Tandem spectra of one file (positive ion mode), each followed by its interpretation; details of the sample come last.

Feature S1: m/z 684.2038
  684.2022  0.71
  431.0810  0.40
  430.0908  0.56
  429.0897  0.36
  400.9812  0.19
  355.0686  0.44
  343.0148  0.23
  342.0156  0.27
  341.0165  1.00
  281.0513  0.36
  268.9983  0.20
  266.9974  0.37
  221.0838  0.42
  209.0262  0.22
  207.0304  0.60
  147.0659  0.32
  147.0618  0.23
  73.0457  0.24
Not annotated. Eluted at 6.9 min. Energy setting: 15.

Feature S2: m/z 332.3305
  332.3306  1.00 (precursor)
  241.2715  0.09
  240.2677  0.44 (C16H34N+ loss of C7H8)
  92.0569  0.02
  91.0533  0.20 (C7H7+)
Benzyl-dimethyl-tetradecylammonium, CCCCCCCCCCCCCC[N+](C)(C)Cc1ccccc1 or a close isomer (C23H42N, [M]+). Class: Benzene and substituted derivatives. Eluted at 6.9 min. Energy setting: 15.
Chance of each structure for C23H42N [M]+: Benzyl-dimethyl-tetradecylammonium, CCCCCCCCCCCCCC[N+](C)(C)Cc1ccccc1 0.97; something else 0.03

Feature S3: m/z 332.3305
  332.3303  1.00 (precursor)
  241.2708  0.06
  240.2683  0.48 (C16H34N+ loss of C7H8)
  92.0576  0.01
  91.0534  0.14 (C7H7+)
Benzyl-dimethyl-tetradecylammonium, CCCCCCCCCCCCCC[N+](C)(C)Cc1ccccc1 or a close isomer (C23H42N, [M]+). Class: Benzene and substituted derivatives. Eluted at 6.9 min. Energy setting: 15.
Chance of each structure for C23H42N [M]+: Benzyl-dimethyl-tetradecylammonium, CCCCCCCCCCCCCC[N+](C)(C)Cc1ccccc1 0.97; something else 0.03

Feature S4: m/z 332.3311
  332.3309  1.00 (precursor)
  241.2711  0.07
  240.2679  0.39 (C16H34N+ loss of C7H8)
  92.0562  0.01
  91.0532  0.14 (C7H7+)
Benzyl-dimethyl-tetradecylammonium, CCCCCCCCCCCCCC[N+](C)(C)Cc1ccccc1 or a close isomer (C23H42N, [M]+). Class: Benzene and substituted derivatives. Eluted at 6.9 min. Energy setting: 15.
Chance of each structure for C23H42N [M]+: Benzyl-dimethyl-tetradecylammonium, CCCCCCCCCCCCCC[N+](C)(C)Cc1ccccc1 0.97; something else 0.03

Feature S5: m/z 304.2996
  304.2987  1.00 (precursor)
  289.2311  0.01
  287.1052  0.02
  273.8337  0.03
  267.2774  0.03
  250.9684  0.02
  232.1757  0.01
  223.7793  0.02
  221.2176  0.02
  213.2372  0.03
  212.2370  0.33 (C14H30N+ loss of C7H8)
  197.1047  0.03
  190.0907  0.02
  183.0588  0.02
  176.9832  0.02
  174.8684  0.03
  174.1133  0.03
  91.0529  0.36 (C7H7+)
The ion is C21H38N+. Class: Benzene and substituted derivatives. Eluted at 6.9 min. Energy setting: 15.

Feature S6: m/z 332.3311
  332.3311  1.00 (precursor)
  241.2727  0.07
  240.2682  0.46 (C16H34N+ loss of C7H8)
  92.0566  0.01
  91.0534  0.14 (C7H7+)
Benzyl-dimethyl-tetradecylammonium, CCCCCCCCCCCCCC[N+](C)(C)Cc1ccccc1 or a close isomer (C23H42N, [M]+). Class: Benzene and substituted derivatives. Eluted at 6.9 min. Energy setting: 15.
Chance of each structure for C23H42N [M]+: Benzyl-dimethyl-tetradecylammonium, CCCCCCCCCCCCCC[N+](C)(C)Cc1ccccc1 0.97; something else 0.03

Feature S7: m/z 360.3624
  360.3620  1.00 (precursor)
  345.1106  0.01
  305.1289  0.01
  302.0078  0.01
  270.2439  0.02
  269.3041  0.15
  269.0933  0.02
  268.2976  0.37 (C18H38N+ loss of C7H8)
  263.1433  0.01
  252.8555  0.01
  227.0134  0.01
  190.1609  0.01
  137.1131  0.01
  136.1116  0.01
  134.0923  0.02
  92.0568  0.02
  91.0529  0.17 (C7H7+)
  58.0638  0.05 (C3H8N+)
Cetalkonium, CCCCCCCCCCCCCCCC[N+](C)(C)Cc1ccccc1 or a close isomer (C25H46N, [M]+). Class: Benzene and substituted derivatives. Eluted at 7.0 min. Energy setting: 15.
Chance of each structure for C25H46N [M]+: Cetalkonium, CCCCCCCCCCCCCCCC[N+](C)(C)Cc1ccccc1 0.94; something else 0.06

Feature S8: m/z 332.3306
  332.3307  1.00 (precursor)
  241.2718  0.08
  240.2684  0.42 (C16H34N+ loss of C7H8)
  91.0533  0.14 (C7H7+)
Benzyl-dimethyl-tetradecylammonium, CCCCCCCCCCCCCC[N+](C)(C)Cc1ccccc1 or a close isomer (C23H42N, [M]+). Class: Benzene and substituted derivatives. Eluted at 7.0 min. Energy setting: 15.
Chance of each structure for C23H42N [M]+: Benzyl-dimethyl-tetradecylammonium, CCCCCCCCCCCCCC[N+](C)(C)Cc1ccccc1 0.97; something else 0.03

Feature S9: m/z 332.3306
  332.3304  1.00 (precursor)
  241.2716  0.08
  240.2678  0.45 (C16H34N+ loss of C7H8)
  91.0534  0.11 (C7H7+)
Benzyl-dimethyl-tetradecylammonium, CCCCCCCCCCCCCC[N+](C)(C)Cc1ccccc1 or a close isomer (C23H42N, [M]+). Class: Benzene and substituted derivatives. Eluted at 7.0 min. Energy setting: 15.
Chance of each structure for C23H42N [M]+: Benzyl-dimethyl-tetradecylammonium, CCCCCCCCCCCCCC[N+](C)(C)Cc1ccccc1 0.97; something else 0.03

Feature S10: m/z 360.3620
  360.3638  1.00 (precursor)
  305.1524  0.01
  270.3047  0.01
  269.3131  0.01
  269.3004  0.04
  268.2991  0.39 (C18H38N+ loss of C7H8)
  268.1696  0.01
  191.1414  0.01
  91.0532  0.14 (C7H7+)
  84.0799  0.01
Cetalkonium, CCCCCCCCCCCCCCCC[N+](C)(C)Cc1ccccc1 or a close isomer (C25H46N, [M]+). Class: Benzene and substituted derivatives. Eluted at 7.0 min. Energy setting: 15.
Chance of each structure for C25H46N [M]+: Cetalkonium, CCCCCCCCCCCCCCCC[N+](C)(C)Cc1ccccc1 0.96; something else 0.04

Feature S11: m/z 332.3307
  332.3305  1.00 (precursor)
  241.2702  0.11
  240.2676  0.52 (C16H34N+ loss of C7H8)
  219.0611  0.01
  92.0558  0.01
  91.0534  0.26 (C7H7+)
Benzyl-dimethyl-tetradecylammonium, CCCCCCCCCCCCCC[N+](C)(C)Cc1ccccc1 or a close isomer (C23H42N, [M]+). Class: Benzene and substituted derivatives. Eluted at 7.0 min. Energy setting: 15.
Chance of each structure for C23H42N [M]+: Benzyl-dimethyl-tetradecylammonium, CCCCCCCCCCCCCC[N+](C)(C)Cc1ccccc1 0.97; something else 0.03

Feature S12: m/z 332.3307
  332.3310  1.00 (precursor)
  241.2721  0.08
  240.2681  0.42 (C16H34N+ loss of C7H8)
  92.0561  0.01
  91.0533  0.18 (C7H7+)
Benzyl-dimethyl-tetradecylammonium, CCCCCCCCCCCCCC[N+](C)(C)Cc1ccccc1 or a close isomer (C23H42N, [M]+). Class: Benzene and substituted derivatives. Eluted at 7.0 min. Energy setting: 15.
Chance of each structure for C23H42N [M]+: Benzyl-dimethyl-tetradecylammonium, CCCCCCCCCCCCCC[N+](C)(C)Cc1ccccc1 0.97; something else 0.03

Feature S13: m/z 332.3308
  332.3310  1.00 (precursor)
  241.2702  0.07
  240.2682  0.37 (C16H34N+ loss of C7H8)
  92.0559  0.01
  91.0533  0.18 (C7H7+)
Benzyl-dimethyl-tetradecylammonium, CCCCCCCCCCCCCC[N+](C)(C)Cc1ccccc1 or a close isomer (C23H42N, [M]+). Class: Benzene and substituted derivatives. Eluted at 7.0 min. Energy setting: 15.
Chance of each structure for C23H42N [M]+: Benzyl-dimethyl-tetradecylammonium, CCCCCCCCCCCCCC[N+](C)(C)Cc1ccccc1 0.97; something else 0.03

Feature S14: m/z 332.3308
  332.3310  1.00 (precursor)
  241.2711  0.09
  240.2676  0.49 (C16H34N+ loss of C7H8)
  91.0536  0.17 (C7H7+)
Benzyl-dimethyl-tetradecylammonium, CCCCCCCCCCCCCC[N+](C)(C)Cc1ccccc1 or a close isomer (C23H42N, [M]+). Class: Benzene and substituted derivatives. Eluted at 7.0 min. Energy setting: 15.
Chance of each structure for C23H42N [M]+: Benzyl-dimethyl-tetradecylammonium, CCCCCCCCCCCCCC[N+](C)(C)Cc1ccccc1 0.97; something else 0.03

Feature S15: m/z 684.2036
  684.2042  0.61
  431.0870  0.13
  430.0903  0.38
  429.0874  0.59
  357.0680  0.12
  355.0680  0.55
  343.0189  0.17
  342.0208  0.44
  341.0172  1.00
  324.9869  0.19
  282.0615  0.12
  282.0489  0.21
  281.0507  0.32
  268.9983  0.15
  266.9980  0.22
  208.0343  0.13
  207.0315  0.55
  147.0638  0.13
Not annotated. Eluted at 7.1 min. Energy setting: 15.

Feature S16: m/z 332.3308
  332.3311  1.00 (precursor)
  308.1644  0.01
  241.2722  0.06
  240.2681  0.41 (C16H34N+ loss of C7H8)
  92.0578  0.01
  91.0539  0.17 (C7H7+)
  58.0644  0.01
Benzyl-dimethyl-tetradecylammonium, CCCCCCCCCCCCCC[N+](C)(C)Cc1ccccc1 or a close isomer (C23H42N, [M]+). Class: Benzene and substituted derivatives. Eluted at 7.1 min. Energy setting: 15.
Chance of each structure for C23H42N [M]+: Benzyl-dimethyl-tetradecylammonium, CCCCCCCCCCCCCC[N+](C)(C)Cc1ccccc1 0.97; something else 0.03

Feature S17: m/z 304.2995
  304.2984  1.00 (precursor)
  290.2133  0.02
  289.2144  0.03
  265.0595  0.01
  254.7287  0.02
  246.9719  0.03
  246.1595  0.01
  242.8376  0.01
  234.7363  0.01
  222.9386  0.03
  212.2367  0.55 (C14H30N+ loss of C7H8)
  210.1155  0.02
  179.9662  0.03
  151.1199  0.02
  116.9654  0.01
  92.1084  0.02
  92.0566  0.04
  91.0525  0.26 (C7H7+)
The ion is C21H38N+. Class: Benzene and substituted derivatives. Eluted at 7.1 min. Energy setting: 15.

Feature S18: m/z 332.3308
  332.3308  1.00 (precursor)
  242.2742  0.01
  241.2711  0.05
  241.2649  0.02
  240.2682  0.44 (C16H34N+ loss of C7H8)
  92.0566  0.02
  91.0534  0.17 (C7H7+)
Benzyl-dimethyl-tetradecylammonium, CCCCCCCCCCCCCC[N+](C)(C)Cc1ccccc1 or a close isomer (C23H42N, [M]+). Class: Benzene and substituted derivatives. Eluted at 7.1 min. Energy setting: 15.
Chance of each structure for C23H42N [M]+: Benzyl-dimethyl-tetradecylammonium, CCCCCCCCCCCCCC[N+](C)(C)Cc1ccccc1 0.96; something else 0.04

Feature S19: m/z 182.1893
  182.1882  0.50 (precursor)
  168.9128  0.73
  145.0641  0.89
  110.0941  1.00 (C7H12N+ loss of C5H12)
  100.1097  0.73 (C6H14N+ loss of C6H10)
  83.0850  0.52 (C6H11+ loss of C6H13N)
The ion is C12H24N+. Eluted at 7.1 min. Energy setting: 15.

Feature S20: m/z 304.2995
  304.2993  1.00 (precursor)
  250.9683  0.02
  237.9343  0.01
  216.1318  0.01
  213.2462  0.02
  213.2387  0.08
  212.2364  0.33 (C14H30N+ loss of C7H8)
  134.0699  0.01
  120.0779  0.01
  115.0559  0.01
  92.0608  0.01
  91.9061  0.01
  91.0529  0.21 (C7H7+)
  65.0368  0.02 (C5H5+)
  58.0648  0.03 (C3H8N+)
Benzododecinium, CCCCCCCCCCCC[N+](C)(C)Cc1ccccc1 or a close isomer (C21H38N, [M]+). Class: Benzene and substituted derivatives. Eluted at 7.1 min. Energy setting: 15.
Chance of each structure for C21H38N [M]+: Benzododecinium, CCCCCCCCCCCC[N+](C)(C)Cc1ccccc1 0.95; something else 0.05

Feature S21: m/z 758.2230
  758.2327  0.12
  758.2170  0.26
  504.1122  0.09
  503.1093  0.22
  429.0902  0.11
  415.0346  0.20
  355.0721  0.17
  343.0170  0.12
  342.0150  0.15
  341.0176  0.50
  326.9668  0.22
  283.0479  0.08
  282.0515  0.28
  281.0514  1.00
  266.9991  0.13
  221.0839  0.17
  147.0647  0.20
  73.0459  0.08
Not annotated. Eluted at 7.1 min. Energy setting: 15.

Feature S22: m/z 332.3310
  332.3307  1.00 (precursor)
  241.2713  0.09
  240.2675  0.49 (C16H34N+ loss of C7H8)
  92.0571  0.02
  91.0533  0.16 (C7H7+)
Benzyl-dimethyl-tetradecylammonium, CCCCCCCCCCCCCC[N+](C)(C)Cc1ccccc1 or a close isomer (C23H42N, [M]+). Class: Benzene and substituted derivatives. Eluted at 7.1 min. Energy setting: 15.
Chance of each structure for C23H42N [M]+: Benzyl-dimethyl-tetradecylammonium, CCCCCCCCCCCCCC[N+](C)(C)Cc1ccccc1 0.97; something else 0.03

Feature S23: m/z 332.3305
  332.3310  1.00 (precursor)
  242.2716  0.01
  241.2713  0.04
  240.2685  0.40 (C16H34N+ loss of C7H8)
  92.0575  0.01
  91.0535  0.15 (C7H7+)
  65.0374  0.01
Benzyl-dimethyl-tetradecylammonium, CCCCCCCCCCCCCC[N+](C)(C)Cc1ccccc1 or a close isomer (C23H42N, [M]+). Class: Benzene and substituted derivatives. Eluted at 7.1 min. Energy setting: 15.
Chance of each structure for C23H42N [M]+: Benzyl-dimethyl-tetradecylammonium, CCCCCCCCCCCCCC[N+](C)(C)Cc1ccccc1 0.97; something else 0.03

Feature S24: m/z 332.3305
  332.3303  1.00 (precursor)
  241.2733  0.11
  240.2678  0.50 (C16H34N+ loss of C7H8)
  92.0568  0.02
  91.0535  0.15 (C7H7+)
  58.0641  0.01
Benzyl-dimethyl-tetradecylammonium, CCCCCCCCCCCCCC[N+](C)(C)Cc1ccccc1 or a close isomer (C23H42N, [M]+). Class: Benzene and substituted derivatives. Eluted at 7.2 min. Energy setting: 15.
Chance of each structure for C23H42N [M]+: Benzyl-dimethyl-tetradecylammonium, CCCCCCCCCCCCCC[N+](C)(C)Cc1ccccc1 0.97; something else 0.03

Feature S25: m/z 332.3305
  332.3311  1.00 (precursor)
  241.2724  0.11
  240.2682  0.45 (C16H34N+ loss of C7H8)
  91.0532  0.13 (C7H7+)
  58.0641  0.01
The ion is C23H42N+. Class: Benzene and substituted derivatives. Eluted at 7.2 min. Energy setting: 15.

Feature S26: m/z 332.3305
  332.3314  1.00 (precursor)
  242.2761  0.01
  241.2714  0.08
  240.2685  0.43 (C16H34N+ loss of C7H8)
  92.0563  0.01
  91.0537  0.17 (C7H7+)
Benzyl-dimethyl-tetradecylammonium, CCCCCCCCCCCCCC[N+](C)(C)Cc1ccccc1 or a close isomer (C23H42N, [M]+). Class: Benzene and substituted derivatives. Eluted at 7.2 min. Energy setting: 15.
Chance of each structure for C23H42N [M]+: Benzyl-dimethyl-tetradecylammonium, CCCCCCCCCCCCCC[N+](C)(C)Cc1ccccc1 0.97; something else 0.03

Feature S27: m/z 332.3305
  332.3306  1.00 (precursor)
  241.2713  0.09
  240.2684  0.49 (C16H34N+ loss of C7H8)
  92.0565  0.02
  91.0534  0.13 (C7H7+)
  58.0651  0.01
Benzyl-dimethyl-tetradecylammonium, CCCCCCCCCCCCCC[N+](C)(C)Cc1ccccc1 or a close isomer (C23H42N, [M]+). Class: Benzene and substituted derivatives. Eluted at 7.2 min. Energy setting: 15.
Chance of each structure for C23H42N [M]+: Benzyl-dimethyl-tetradecylammonium, CCCCCCCCCCCCCC[N+](C)(C)Cc1ccccc1 0.97; something else 0.03

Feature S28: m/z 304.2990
  304.2988  1.00 (precursor)
  291.9675  0.01
  290.0495  0.02
  266.9983  0.01
  250.9647  0.01
  230.2488  0.01
  214.2439  0.04
  213.2382  0.09
  212.2366  0.42 (C14H30N+ loss of C7H8)
  205.1350  0.02
  179.0025  0.03
  145.0234  0.01
  124.1108  0.02 (C8H14N+)
  92.0576  0.01
  91.0533  0.31 (C7H7+)
  81.0691  0.02
  65.0383  0.01
Benzododecinium, CCCCCCCCCCCC[N+](C)(C)Cc1ccccc1 or a close isomer (C21H38N, [M]+). Class: Benzene and substituted derivatives. Eluted at 7.2 min. Energy setting: 15.
Chance of each structure for C21H38N [M]+: Benzododecinium, CCCCCCCCCCCC[N+](C)(C)Cc1ccccc1 0.94; something else 0.06

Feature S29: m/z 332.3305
  332.3310  1.00 (precursor)
  241.2718  0.07
  240.2685  0.39 (C16H34N+ loss of C7H8)
  92.0567  0.02
  91.0533  0.16 (C7H7+)
Benzyl-dimethyl-tetradecylammonium, CCCCCCCCCCCCCC[N+](C)(C)Cc1ccccc1 or a close isomer (C23H42N, [M]+). Class: Benzene and substituted derivatives. Eluted at 7.2 min. Energy setting: 15.
Chance of each structure for C23H42N [M]+: Benzyl-dimethyl-tetradecylammonium, CCCCCCCCCCCCCC[N+](C)(C)Cc1ccccc1 0.97; something else 0.03

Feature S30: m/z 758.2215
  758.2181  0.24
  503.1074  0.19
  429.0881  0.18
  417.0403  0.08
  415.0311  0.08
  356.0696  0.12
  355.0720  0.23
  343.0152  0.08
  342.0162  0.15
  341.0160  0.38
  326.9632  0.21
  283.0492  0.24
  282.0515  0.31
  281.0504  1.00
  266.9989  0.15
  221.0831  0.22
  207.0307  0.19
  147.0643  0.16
Unknown. Eluted at 7.2 min. Energy setting: 15.

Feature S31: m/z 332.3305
  332.3304  1.00 (precursor)
  241.2712  0.09
  240.2685  0.39 (C16H34N+ loss of C7H8)
  94.0353  0.01
  92.0571  0.03
  91.0536  0.15 (C7H7+)
Benzyl-dimethyl-tetradecylammonium, CCCCCCCCCCCCCC[N+](C)(C)Cc1ccccc1 or a close isomer (C23H42N, [M]+). Class: Benzene and substituted derivatives. Eluted at 7.2 min. Energy setting: 15.
Chance of each structure for C23H42N [M]+: Benzyl-dimethyl-tetradecylammonium, CCCCCCCCCCCCCC[N+](C)(C)Cc1ccccc1 0.97; something else 0.03

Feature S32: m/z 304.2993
  304.2988  1.00 (precursor)
  288.2647  0.03 (C20H34N+ loss of CH4)
  287.0521  0.02
  264.1368  0.01
  259.2111  0.01
  250.9647  0.02
  244.0913  0.02
  213.2401  0.08
  212.2369  0.36 (C14H30N+ loss of C7H8)
  202.9996  0.02
  141.1644  0.02 (C10H21+)
  119.0860  0.04 (C9H11+)
  107.0204  0.01
  92.1168  0.02
  92.0578  0.05
  91.0535  0.18 (C7H7+)
  79.8959  0.02
  58.0642  0.05 (C3H8N+)
Benzododecinium, CCCCCCCCCCCC[N+](C)(C)Cc1ccccc1 or a close isomer (C21H38N, [M]+). Class: Benzene and substituted derivatives. Eluted at 7.3 min. Energy setting: 15.
Chance of each structure for C21H38N [M]+: Benzododecinium, CCCCCCCCCCCC[N+](C)(C)Cc1ccccc1 0.93; something else 0.07

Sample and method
MS platform: Waters SYNAPT G2-S
